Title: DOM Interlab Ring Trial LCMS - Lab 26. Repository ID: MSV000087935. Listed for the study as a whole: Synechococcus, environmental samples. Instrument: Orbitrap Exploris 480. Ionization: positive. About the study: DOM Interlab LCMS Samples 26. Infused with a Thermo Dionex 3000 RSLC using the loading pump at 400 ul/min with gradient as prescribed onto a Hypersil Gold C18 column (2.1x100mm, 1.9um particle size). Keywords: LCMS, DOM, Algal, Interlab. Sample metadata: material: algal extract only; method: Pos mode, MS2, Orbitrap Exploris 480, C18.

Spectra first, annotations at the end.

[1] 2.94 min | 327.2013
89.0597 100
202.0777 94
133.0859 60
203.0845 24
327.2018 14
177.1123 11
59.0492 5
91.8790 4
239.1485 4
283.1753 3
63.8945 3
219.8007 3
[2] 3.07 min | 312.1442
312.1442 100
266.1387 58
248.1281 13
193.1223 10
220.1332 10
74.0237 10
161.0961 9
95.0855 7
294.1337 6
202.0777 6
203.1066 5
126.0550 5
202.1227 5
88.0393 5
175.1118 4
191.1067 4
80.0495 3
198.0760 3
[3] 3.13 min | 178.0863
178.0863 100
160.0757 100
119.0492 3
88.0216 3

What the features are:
1 (327.2013): [M+H]+ of C14H30O8: heptaethylene glycol, OCCOCCOCCOCCOCCOCCOCCO. Class: Organooxygen compounds. Estimated probability 0.95.
Candidates for C14H30O8 [M+H]+, with the chance of each: heptaethylene glycol, OCCOCCOCCOCCOCCOCCOCCO (0.95); something else (0.05)
Peak formulas, by exact mass: m/z 327.2018 precursor; m/z 177.1123 C8H17O4+ from *CCOCCOCCOCCO; m/z 133.0859 C6H13O3+ from *CCOCCOCCO; m/z 89.0597 C4H9O2+ from *CCOCCO; m/z 59.0492 C3H7O+
2 (312.1442): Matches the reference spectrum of 3-Pyrrolidineacetic acid, 2-carboxy-4-[(1Z,3E,5R)-5-carboxy-1-methyl-1,3-hexadien-1-yl]-, (2S,3S,4S)-. Formula C15H21NO6, ion [M+H]+, structure C1(C(=O)O)NCC(C(C)=CC=CC(C)C(=O)O)C1CC(=O)O. (Carboxylic acids and derivatives).
Peak formulas, by exact mass: m/z 312.1442 precursor; m/z 294.1337 C15H20NO5+; m/z 266.1387 C14H20NO4+; m/z 248.1281 C14H18NO3+; m/z 220.1332 C13H18NO2+; m/z 203.1066 C13H15O2+; m/z 202.1227 C13H16NO+; m/z 198.0760 C9H12NO4+; m/z 193.1223 C12H17O2+; m/z 191.1067 C12H15O2+; m/z 175.1118 C12H15O+; m/z 161.0961 C11H13O+; m/z 126.0550 C6H8NO2+; m/z 95.0855 C7H11+; m/z 88.0393 C3H6NO2+; m/z 80.0495 C5H6N+; m/z 74.0237 C2H4NO2+
3 (178.0863): Ion formula C10H12NO2+; adduct and structure open.
Candidates for C10H11NO2 [M+H]+, with the chance of each: 2-oxo-N-(p-tolyl)propanamide, CC(=O)C(=O)Nc1ccc(C)cc1 (0.06); 5-Hydroxytryptophol, OCCc1c[nH]c2ccc(O)cc12 (0.05); something else (0.89)
Peak formulas, by exact mass: m/z 178.0863 precursor; m/z 160.0757 C10H10NO+
